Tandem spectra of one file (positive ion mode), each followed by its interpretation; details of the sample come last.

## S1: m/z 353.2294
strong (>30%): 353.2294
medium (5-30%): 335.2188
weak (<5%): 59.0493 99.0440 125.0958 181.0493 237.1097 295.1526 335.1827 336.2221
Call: Ion C18H34NaO5+, likely [M+Na]+ of C18H34O5; structure open. (p = 0.97). Elutes at 3.6 min.
Annotated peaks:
- 59.0493 C3H7O+
- 99.0440 C5H7O2+
- 125.0958 C8H13O+
- 237.1097 C11H18NaO4+ (C7H16O lost)
- 335.2188 C18H32NaO4+ (H2O lost)
- 353.2294 C18H34NaO5+ (precursor)

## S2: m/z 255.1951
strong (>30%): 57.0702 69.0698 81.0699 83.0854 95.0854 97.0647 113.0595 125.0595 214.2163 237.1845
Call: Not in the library, but it fragments like FA 14:1 offset by +27.9949 = +CO. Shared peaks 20, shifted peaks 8. Formula C15H26O3, [M+H]+. The link is tentative. Elutes at 6.4 min.
Annotated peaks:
- 57.0702 C4H9+ (C11H18O3 lost)
- 69.0698 C5H9+ (C10H18O3 lost)
- 81.0699 C6H9+ (C9H18O3 lost)
- 83.0854 C6H11+ (C9H16O3 lost)
- 95.0854 C7H11+ (C8H16O3 lost)
- 97.0647 C6H9O+ (C9H18O2 lost)
- 113.0595 C6H9O2+ (C9H18O lost)
- 125.0595 C7H9O2+ (C8H18O lost)
- 237.1845 C15H25O2+ (H2O lost)

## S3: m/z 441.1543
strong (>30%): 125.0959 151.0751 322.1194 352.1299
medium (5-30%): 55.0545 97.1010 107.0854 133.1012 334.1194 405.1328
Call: Best ion formula, uncertain: C24H25O8+. (p = 0.56). Elutes at 4.8 min.
Annotated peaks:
- 55.0545 C4H7+
- 97.1010 C7H13+
- 107.0854 C8H11+
- 125.0959 C8H13O+
- 133.1012 C10H13+
- 151.0751 C9H11O2+
- 322.1194 C20H18O4+•
- 334.1194 C21H18O4+•
- 352.1299 C21H20O5+•
- 405.1328 C24H21O6+ (2 H2O lost)

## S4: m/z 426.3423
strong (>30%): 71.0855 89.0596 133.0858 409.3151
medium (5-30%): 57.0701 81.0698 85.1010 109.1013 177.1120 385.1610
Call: Ion C21H48NO7+, likely [M+NH4]+ of C21H44O7; structure open. Class: Organooxygen compounds. (p = 0.97). Elutes at 6.2 min.
Candidates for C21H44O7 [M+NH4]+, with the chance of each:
- CCCCCCCCCOCCOCCOCCOCCOCCOCCO 0.30
- not listed 0.70
Annotated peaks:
- 57.0701 C4H9+
- 71.0855 C5H11+
- 81.0698 C6H9+
- 85.1010 C6H13+
- 89.0596 C4H9O2+
- 109.1013 C8H13+
- 133.0858 C6H13O3+
- 177.1120 C8H17O4+
- 409.3151 C21H45O7+ (NH3 lost)

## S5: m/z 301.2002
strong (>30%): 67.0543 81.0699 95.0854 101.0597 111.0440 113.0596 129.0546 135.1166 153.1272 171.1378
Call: Best ion formula, uncertain: C16H29O5+. (p = 0.81). Elutes at 5.4 min.
Annotated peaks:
- 67.0543 C5H7+
- 81.0699 C6H9+
- 95.0854 C7H11+
- 101.0597 C5H9O2+
- 111.0440 C6H7O2+ (C10H22O3 lost)
- 113.0596 C6H9O2+ (C10H20O3 lost)
- 129.0546 C6H9O3+ (C10H20O2 lost)
- 135.1166 C10H15+ (C6H14O5 lost)
- 153.1272 C10H17O+ (C6H12O4 lost)
- 171.1378 C10H19O2+ (C6H10O3 lost)

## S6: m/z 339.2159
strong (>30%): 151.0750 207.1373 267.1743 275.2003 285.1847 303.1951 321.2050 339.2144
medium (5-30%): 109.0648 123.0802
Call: Ion formula C19H31O5+; adduct and structure open. (p = 0.99). Elutes at 5.0 min.
Annotated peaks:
- 109.0648 C7H9O+
- 123.0802 C8H11O+
- 151.0750 C9H11O2+ (C10H20O3 lost)
- 207.1373 C13H19O2+ (C6H12O3 lost)
- 267.1743 C19H23O+ (H8O4 lost)
- 275.2003 C18H27O2+ (CH2O2 + H2O lost)
- 285.1847 C19H25O2+ (3 H2O lost)
- 303.1951 C19H27O3+ (2 H2O lost)
- 321.2050 C19H29O4+ (H2O lost)
- 339.2144 C19H31O5+ (precursor)

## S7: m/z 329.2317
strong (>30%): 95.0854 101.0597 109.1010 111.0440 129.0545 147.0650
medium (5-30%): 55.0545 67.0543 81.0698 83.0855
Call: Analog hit: FA 18:2;O | [M+H]+ | delta +31.9898 | +O2. (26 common, 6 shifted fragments) So [M+H]+ of C18H32O5. Treat the relationship as a lead only. Elutes at 6.2 min.
Annotated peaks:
- 55.0545 C4H7+
- 67.0543 C5H7+
- 81.0698 C6H9+
- 83.0855 C6H11+
- 95.0854 C7H11+
- 101.0597 C5H9O2+
- 109.1010 C8H13+
- 111.0440 C6H7O2+
- 129.0545 C6H9O3+

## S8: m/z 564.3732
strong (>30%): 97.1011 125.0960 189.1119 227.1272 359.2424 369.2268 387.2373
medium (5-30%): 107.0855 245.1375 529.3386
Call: Ion C28H54NO10+, likely [M+NH4]+ of C28H50O10; structure open. (p = 0.93). Elutes at 5.6 min.
Annotated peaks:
- 97.1011 C7H13+
- 107.0855 C8H11+
- 125.0960 C8H13O+
- 189.1119 C9H17O4+
- 227.1272 C12H19O4+
- 245.1375 C12H21O5+
- 359.2424 C19H35O6+
- 387.2373 C20H35O7+ (C8H19NO3 lost)

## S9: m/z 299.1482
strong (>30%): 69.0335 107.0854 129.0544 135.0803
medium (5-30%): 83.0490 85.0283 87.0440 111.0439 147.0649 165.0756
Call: Ion C15H23O6+, likely [M+H]+ of C15H22O6; structure open. (p = 0.98). Elutes at 5.7 min.
Candidates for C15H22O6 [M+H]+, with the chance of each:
- Cc1ccc(C2OCC(O)C(C(O)C(O)CO)O2)cc1C 0.14
- Cc1ccc(C2OC(CO)C(O)C(C(O)CO)O2)cc1C 0.11
- Cc1ccc(C2OCC(O)C(C(O)C(O)CO)O2)c(C)c1 0.05
- not listed 0.70
Annotated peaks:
- 69.0335 C4H5O+
- 83.0490 C5H7O+
- 85.0283 C4H5O2+
- 87.0440 C4H7O2+
- 107.0854 C8H11+ (C7H12O6 lost)
- 111.0439 C6H7O2+ (C9H16O4 lost)
- 129.0544 C6H9O3+ (C9H14O3 lost)
- 135.0803 C9H11O+ (C6H12O5 lost)
- 147.0649 C6H11O4+ (C9H12O2 lost)
- 165.0756 C6H13O5+ (C9H10O lost)

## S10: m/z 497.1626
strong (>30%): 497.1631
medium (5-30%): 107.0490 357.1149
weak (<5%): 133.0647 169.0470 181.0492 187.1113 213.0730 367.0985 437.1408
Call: Ion C21H30NaO12+, likely [M+Na]+ of C21H30O12; structure open. (p = 0.99). Elutes at 3.5 min.
Annotated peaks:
- 107.0490 C7H7O+
- 133.0647 C9H9O+
- 169.0470 C6H10NaO4+
- 181.0492 C9H9O4+
- 187.1113 C13H15O+
- 213.0730 C8H14NaO5+
- 357.1149 C14H22NaO9+ (C7H8O3 lost)
- 367.0985 C15H20NaO9+ (C6H10O3 lost)
- 437.1408 C19H26NaO10+ (C2H4O2 lost)
- 497.1631 C21H30NaO12+ (precursor)

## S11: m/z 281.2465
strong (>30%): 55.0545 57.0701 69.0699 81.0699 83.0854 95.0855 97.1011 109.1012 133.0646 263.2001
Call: Ion formula C18H33O2+; adduct and structure open. (p = 1.00). Elutes at 6.1 min.
Annotated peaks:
- 55.0545 C4H7+
- 57.0701 C4H9+
- 69.0699 C5H9+
- 81.0699 C6H9+
- 83.0854 C6H11+ (C12H22O2 lost)
- 95.0855 C7H11+ (C11H22O2 lost)
- 97.1011 C7H13+ (C11H20O2 lost)
- 109.1012 C8H13+ (C10H20O2 lost)

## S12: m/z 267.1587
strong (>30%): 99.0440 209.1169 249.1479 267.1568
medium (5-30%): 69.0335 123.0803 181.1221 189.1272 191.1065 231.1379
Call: Unknown. Elutes at 3.6 min.

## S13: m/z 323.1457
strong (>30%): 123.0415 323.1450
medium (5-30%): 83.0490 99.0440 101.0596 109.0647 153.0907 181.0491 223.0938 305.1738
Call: Ion C15H24NaO6+, likely [M+Na]+ of C15H24O6; structure open. (p = 0.90). Elutes at 3.5 min.
Annotated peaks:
- 83.0490 C5H7O+
- 99.0440 C5H7O2+
- 101.0596 C5H9O2+
- 109.0647 C7H9O+
- 123.0415 C5H8NaO2+
- 153.0907 C9H13O2+ (C6H11NaO4 lost)
- 181.0491 C9H9O4+ (C6H15NaO2 lost)
- 223.0938 C10H16NaO4+ (C5H8O2 lost)
- 323.1450 C15H24NaO6+ (precursor)

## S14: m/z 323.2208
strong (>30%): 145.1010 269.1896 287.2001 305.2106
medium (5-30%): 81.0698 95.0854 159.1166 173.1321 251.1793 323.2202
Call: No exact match. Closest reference: FA 18:2;O3 ([M+H-H2O]+ 311.2217), shifted by +12.0000 (+C). 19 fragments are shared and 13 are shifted. That gives C19H31O4+. The formula is firmer than the structure. Elutes at 6.1 min.
Annotated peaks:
- 81.0698 C6H9+
- 95.0854 C7H11+
- 145.1010 C11H13+ (C8H18O4 lost)
- 159.1166 C12H15+ (C7H16O4 lost)
- 173.1321 C13H17+ (C6H14O4 lost)
- 251.1793 C19H23+ (H8O4 lost)
- 269.1896 C19H25O+ (3 H2O lost)
- 287.2001 C19H27O2+ (2 H2O lost)
- 305.2106 C19H29O3+ (H2O lost)
- 323.2202 C19H31O4+ (precursor)

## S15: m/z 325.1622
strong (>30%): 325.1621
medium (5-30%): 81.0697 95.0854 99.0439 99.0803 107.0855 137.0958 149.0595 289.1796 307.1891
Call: Ion formula C15H26NaO6+; adduct and structure open. This ion alone may not settle the call. (p = 0.94). Elutes at 4.7 min.
Annotated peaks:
- 81.0697 C6H9+
- 95.0854 C7H11+
- 99.0439 C5H7O2+
- 99.0803 C6H11O+
- 107.0855 C8H11+
- 137.0958 C9H13O+ (C6H13NaO5 lost)
- 149.0595 C9H9O2+ (C6H17NaO4 lost)
- 325.1621 C15H26NaO6+ (precursor)

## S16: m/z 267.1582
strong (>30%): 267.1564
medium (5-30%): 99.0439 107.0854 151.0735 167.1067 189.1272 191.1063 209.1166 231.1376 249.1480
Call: Unknown. Elutes at 3.9 min.

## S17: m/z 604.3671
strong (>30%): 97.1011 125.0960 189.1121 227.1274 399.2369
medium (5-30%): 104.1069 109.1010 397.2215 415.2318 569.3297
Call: Ion formula C30H54NO11+; adduct and structure open. (p = 0.98). Elutes at 6.2 min.
Annotated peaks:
- 97.1011 C7H13+
- 109.1010 C8H13+
- 125.0960 C8H13O+
- 189.1121 C9H17O4+
- 227.1274 C12H19O4+
- 397.2215 C21H33O7+
- 399.2369 C21H35O7+
- 415.2318 C21H35O8+ (C9H19NO3 lost)
- 569.3297 C30H49O10+ (H2O + NH3 lost)

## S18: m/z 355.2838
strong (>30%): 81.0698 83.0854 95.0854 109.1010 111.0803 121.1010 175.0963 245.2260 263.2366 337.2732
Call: Ion C21H39O4+, likely [M+H]+ of C21H38O4; structure open. Class: Fatty Acyls. (p = 0.94). Elutes at 6.2 min.
Annotated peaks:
- 81.0698 C6H9+
- 83.0854 C6H11+
- 95.0854 C7H11+
- 109.1010 C8H13+
- 111.0803 C7H11O+
- 121.1010 C9H13+
- 175.0963 C8H15O4+ (C13H24 lost)
- 245.2260 C18H29+ (C3H10O4 lost)
- 263.2366 C18H31O+ (C3H8O3 lost)
- 337.2732 C21H37O3+ (H2O lost)

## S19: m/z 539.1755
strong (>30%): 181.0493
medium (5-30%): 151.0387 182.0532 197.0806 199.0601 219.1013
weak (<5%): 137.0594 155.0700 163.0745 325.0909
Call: Ion C25H31O13+, likely [M+H]+ of C25H30O13; structure open. Class: Tannins. (p = 0.99). Elutes at 3.3 min.
Candidates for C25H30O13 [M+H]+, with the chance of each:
- COc1cc(C(=O)CCO)ccc1OC1OC(COC(=O)c2cc(OC)c(O)c(OC)c2)C(O)C(O)C1O (in silico) 0.09
- COc1cc(C(=O)CCOC2OC(COC(=O)c3cc(OC)c(O)c(OC)c3)C(O)C(O)C2O)ccc1O (in silico) 0.03
- not listed 0.88
Annotated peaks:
- 137.0594 C8H9O2+
- 151.0387 C8H7O3+
- 155.0700 C8H11O3+
- 181.0493 C9H9O4+
- 197.0806 C10H13O4+
- 199.0601 C9H11O5+
- 219.1013 C13H15O3+
- 325.0909 C15H17O8+

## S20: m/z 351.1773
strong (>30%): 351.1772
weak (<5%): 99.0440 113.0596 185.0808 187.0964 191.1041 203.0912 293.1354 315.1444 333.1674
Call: Ion C17H28NaO6+, likely [M+Na]+ of C17H28O6; structure open. (p = 0.95). Elutes at 3.3 min.
Annotated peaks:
- 99.0440 C5H7O2+
- 113.0596 C6H9O2+
- 185.0808 C9H13O4+ (C8H15NaO2 lost)
- 187.0964 C9H15O4+ (C8H13NaO2 lost)
- 191.1041 C10H16NaO2+ (C7H12O4 lost)
- 203.0912 C9H15O5+ (C8H13NaO lost)
- 293.1354 C14H22NaO5+ (C3H6O lost)
- 333.1674 C17H26NaO5+ (H2O lost)
- 351.1772 C17H28NaO6+ (precursor)

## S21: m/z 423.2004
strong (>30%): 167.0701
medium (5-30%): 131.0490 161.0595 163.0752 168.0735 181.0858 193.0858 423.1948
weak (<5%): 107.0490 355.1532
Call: Ion formula C22H31O8+; adduct and structure open. Class: Dibenzylbutane lignans. (p = 1.00). Elutes at 3.4 min.
Annotated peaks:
- 107.0490 C7H7O+
- 131.0490 C9H7O+
- 161.0595 C10H9O2+
- 163.0752 C10H11O2+
- 167.0701 C9H11O3+
- 181.0858 C10H13O3+
- 193.0858 C11H13O3+
- 355.1532 C21H23O5+ (CH8O3 lost)

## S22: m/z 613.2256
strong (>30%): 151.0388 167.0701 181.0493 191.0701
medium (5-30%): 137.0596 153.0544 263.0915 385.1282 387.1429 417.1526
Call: Ion C32H37O12+, likely [M+H]+ of C32H36O12; structure open. Class: Furanoid lignans. (p = 0.92). Elutes at 4.5 min.
Annotated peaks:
- 137.0596 C8H9O2+
- 151.0388 C8H7O3+
- 153.0544 C8H9O3+
- 167.0701 C9H11O3+
- 181.0493 C9H9O4+
- 191.0701 C11H11O3+
- 263.0915 C14H15O5+
- 385.1282 C21H21O7+
- 387.1429 C21H23O7+
- 417.1526 C22H25O8+ (C10H12O4 lost)

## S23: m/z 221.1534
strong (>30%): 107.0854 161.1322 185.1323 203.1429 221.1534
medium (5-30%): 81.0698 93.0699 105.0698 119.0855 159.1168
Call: Ion formula C14H21O2+; adduct and structure open. (p = 1.00). Elutes at 5.2 min.
Annotated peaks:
- 81.0698 C6H9+ (C8H12O2 lost)
- 93.0699 C7H9+ (C7H12O2 lost)
- 105.0698 C8H9+ (C6H12O2 lost)
- 107.0854 C8H11+ (C6H10O2 lost)
- 119.0855 C9H11+ (C5H10O2 lost)
- 159.1168 C12H15+ (C2H6O2 lost)
- 161.1322 C12H17+ (C2H4O2 lost)
- 185.1323 C14H17+ (2 H2O lost)
- 203.1429 C14H19O+ (H2O lost)
- 221.1534 C14H21O2+ (precursor)

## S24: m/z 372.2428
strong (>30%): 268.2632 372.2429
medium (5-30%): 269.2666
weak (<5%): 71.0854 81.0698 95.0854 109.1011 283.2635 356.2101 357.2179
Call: No annotation. Elutes at 5.9 min.

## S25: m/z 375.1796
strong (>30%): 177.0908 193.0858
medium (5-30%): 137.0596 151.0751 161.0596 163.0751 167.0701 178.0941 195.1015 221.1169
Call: Ion formula C21H27O6+; adduct and structure open. (p = 0.97). Elutes at 3.4 min.
Annotated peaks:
- 137.0596 C8H9O2+
- 151.0751 C9H11O2+
- 161.0596 C10H9O2+
- 163.0751 C10H11O2+
- 167.0701 C9H11O3+
- 177.0908 C11H13O2+ (C10H14O4 lost)
- 193.0858 C11H13O3+ (C10H14O3 lost)
- 195.1015 C11H15O3+ (C10H12O3 lost)
- 221.1169 C13H17O3+ (C8H10O3 lost)

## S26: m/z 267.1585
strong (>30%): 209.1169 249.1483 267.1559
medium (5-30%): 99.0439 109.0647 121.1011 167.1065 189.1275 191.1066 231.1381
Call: No annotation. Elutes at 4.6 min.

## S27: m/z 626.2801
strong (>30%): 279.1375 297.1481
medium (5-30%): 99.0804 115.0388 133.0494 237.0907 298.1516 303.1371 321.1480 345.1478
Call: Ion C30H44NO13+, likely [M+NH4]+ of C30H40O13; structure open. Class: Lignan glycosides. (p = 0.99). Elutes at 3.6 min.
Annotated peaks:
- 99.0804 C6H11O+
- 115.0388 C5H7O3+
- 133.0494 C5H9O4+
- 237.0907 C16H13O2+
- 279.1375 C19H19O2+
- 297.1481 C19H21O3+
- 303.1371 C21H19O2+
- 321.1480 C21H21O3+

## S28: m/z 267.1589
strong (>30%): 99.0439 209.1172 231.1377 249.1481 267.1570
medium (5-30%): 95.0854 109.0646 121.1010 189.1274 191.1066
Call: Not annotated. Elutes at 4.1 min.

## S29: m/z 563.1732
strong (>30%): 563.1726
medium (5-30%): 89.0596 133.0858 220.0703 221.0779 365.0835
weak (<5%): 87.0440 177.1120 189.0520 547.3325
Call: Ion C25H32NaO13+, likely [M+Na]+ of C25H32O13; structure open. Class: Tannins. (p = 0.98). Elutes at 3.2 min.
Annotated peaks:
- 87.0440 C4H7O2+
- 89.0596 C4H9O2+
- 133.0858 C6H13O3+
- 177.1120 C8H17O4+
- 189.0520 C9H10NaO3+
- 220.0703 C10H13NaO4+•
- 221.0779 C10H14NaO4+
- 365.0835 C15H18NaO9+ (C10H14O4 lost)
- 563.1726 C25H32NaO13+ (precursor)

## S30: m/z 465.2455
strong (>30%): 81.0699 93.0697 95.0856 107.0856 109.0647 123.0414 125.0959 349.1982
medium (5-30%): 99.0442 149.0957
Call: Ion formula C23H38NaO8+; adduct and structure open. This ion alone may not settle the call. (p = 0.92). Elutes at 5.3 min.
Annotated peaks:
- 81.0699 C6H9+
- 93.0697 C7H9+
- 95.0856 C7H11+
- 99.0442 C5H7O2+
- 107.0856 C8H11+
- 109.0647 C7H9O+
- 123.0414 C5H8NaO2+
- 125.0959 C8H13O+
- 149.0957 C10H13O+
- 349.1982 C18H30NaO5+ (C5H8O3 lost)

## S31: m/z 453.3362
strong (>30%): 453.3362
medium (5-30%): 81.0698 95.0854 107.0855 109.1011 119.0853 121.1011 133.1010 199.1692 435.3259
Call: Ion formula C30H45O3+; adduct and structure open. (p = 0.98). Elutes at 6.2 min.
Annotated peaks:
- 81.0698 C6H9+
- 95.0854 C7H11+
- 107.0855 C8H11+
- 109.1011 C8H13+
- 119.0853 C9H11+
- 121.1011 C9H13+
- 133.1010 C10H13+
- 199.1692 C12H23O2+
- 435.3259 C30H43O2+ (H2O lost)
- 453.3362 C30H45O3+ (precursor)

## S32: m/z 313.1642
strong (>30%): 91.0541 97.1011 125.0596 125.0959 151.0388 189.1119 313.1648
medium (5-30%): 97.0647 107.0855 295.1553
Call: Ion formula C16H25O6+; adduct and structure open. (p = 0.98). Elutes at 4.1 min.
Annotated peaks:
- 91.0541 C7H7+
- 97.0647 C6H9O+
- 97.1011 C7H13+
- 107.0855 C8H11+
- 125.0596 C7H9O2+ (C9H16O4 lost)
- 125.0959 C8H13O+ (C8H12O5 lost)
- 151.0388 C8H7O3+ (C8H18O3 lost)
- 189.1119 C9H17O4+ (C7H8O2 lost)
- 313.1648 C16H25O6+ (precursor)

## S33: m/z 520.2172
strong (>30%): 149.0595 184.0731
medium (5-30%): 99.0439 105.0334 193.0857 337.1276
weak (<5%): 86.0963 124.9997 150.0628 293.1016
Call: Formula C26H30O10 ([M+NH4]+), rings plus double bonds: 12. No structure assigned. Elutes at 6.2 min.
Annotated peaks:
- 99.0439 C5H7O2+
- 105.0334 C7H5O+
- 149.0595 C9H9O2+
- 184.0731 C9H12O4+•
- 193.0857 C11H13O3+
- 293.1016 C15H17O6+
- 337.1276 C17H21O7+ (C9H13NO3 lost)

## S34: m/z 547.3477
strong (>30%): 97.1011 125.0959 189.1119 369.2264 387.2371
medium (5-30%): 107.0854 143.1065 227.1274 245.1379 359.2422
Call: Ion C28H51O10+, likely [M+H]+ of C28H50O10; structure open. (p = 0.85). Elutes at 5.6 min.
Annotated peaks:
- 97.1011 C7H13+
- 107.0854 C8H11+
- 125.0959 C8H13O+
- 143.1065 C8H15O2+
- 189.1119 C9H17O4+
- 227.1274 C12H19O4+
- 245.1379 C12H21O5+
- 359.2422 C19H35O6+ (C9H16O4 lost)
- 369.2264 C20H33O6+ (C8H18O4 lost)
- 387.2371 C20H35O7+ (C8H16O3 lost)

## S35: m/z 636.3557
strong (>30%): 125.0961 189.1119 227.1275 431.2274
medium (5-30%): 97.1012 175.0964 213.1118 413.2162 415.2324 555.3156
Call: Ion C30H54NO13+, likely [M+NH4]+ of C30H50O13; structure open. (p = 0.97). Elutes at 5.4 min.
Annotated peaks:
- 97.1012 C7H13+
- 125.0961 C8H13O+
- 175.0964 C8H15O4+
- 189.1119 C9H17O4+
- 213.1118 C11H17O4+
- 227.1275 C12H19O4+
- 413.2162 C21H33O8+
- 415.2324 C21H35O8+
- 431.2274 C21H35O9+
- 555.3156 C29H47O10+ (CH7NO3 lost)

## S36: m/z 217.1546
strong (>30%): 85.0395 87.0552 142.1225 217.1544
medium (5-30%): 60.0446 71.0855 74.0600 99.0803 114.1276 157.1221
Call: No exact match. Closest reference: prima-1, O=C1C2CCN(CC2)C1(CO)CO ([M+NH4]+ 203.1390), shifted by +14.0157 (+CH2). 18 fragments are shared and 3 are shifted. Likely C10H17NO3, observed as [M+NH4]+. Suggests one more CH2 (methylated form or homolog). Treat the relationship as a lead only. Elutes at 3.2 min.
Annotated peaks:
- 60.0446 C2H6NO+ (C8H15NO2 lost)
- 71.0855 C5H11+ (C5H10N2O3 lost)
- 74.0600 C3H8NO+ (C7H13NO2 lost)
- 85.0395 C3H5N2O+ (C7H16O2 lost)
- 87.0552 C3H7N2O+ (C7H14O2 lost)
- 99.0803 C6H11O+ (C4H10N2O2 lost)
- 114.1276 C7H16N+ (C3H5NO3 lost)
- 142.1225 C8H16NO+ (C2H5NO2 lost)
- 157.1221 C9H17O2+ (CH4N2O lost)
- 217.1544 C10H21N2O3+ (precursor)

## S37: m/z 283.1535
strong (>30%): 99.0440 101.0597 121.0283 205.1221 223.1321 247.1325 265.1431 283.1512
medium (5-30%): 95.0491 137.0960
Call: Not annotated. Elutes at 3.7 min.

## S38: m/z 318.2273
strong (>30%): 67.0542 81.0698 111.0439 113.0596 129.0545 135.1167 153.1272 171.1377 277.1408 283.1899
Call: Ion C16H32NO5+, likely [M+NH4]+ of C16H28O5; structure open. (p = 0.98). Elutes at 5.4 min.
Annotated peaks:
- 67.0542 C5H7+
- 81.0698 C6H9+
- 111.0439 C6H7O2+
- 113.0596 C6H9O2+
- 129.0545 C6H9O3+ (C10H23NO2 lost)
- 135.1167 C10H15+ (C6H17NO5 lost)
- 153.1272 C10H17O+ (C6H15NO4 lost)
- 171.1377 C10H19O2+ (C6H13NO3 lost)
- 283.1899 C16H27O4+ (H2O + NH3 lost)

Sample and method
Source given for the study: built environment
Mass spectrometer: Q Exactive
Surface location: building_door_handle
Method: C18 positive ESI Q Exactive Plus
Material: metal surface swab
Extract: 50% ethanol
Setting: research building
Study: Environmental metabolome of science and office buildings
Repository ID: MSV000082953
